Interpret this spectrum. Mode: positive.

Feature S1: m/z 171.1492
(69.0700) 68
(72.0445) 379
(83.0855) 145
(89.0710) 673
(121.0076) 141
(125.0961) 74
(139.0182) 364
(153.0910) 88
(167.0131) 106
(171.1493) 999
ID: Likely formula C9H18N2O ([M+H]+, ion C9H19N2O+). RT 1.2 min.

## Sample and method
Acquired on: Q Exactive
Method: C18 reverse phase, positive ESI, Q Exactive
Run type: pooled QC
Dataset: Chemical and Genetic Fungal Diversity
Keywords: LCMS, ALTERNARIA
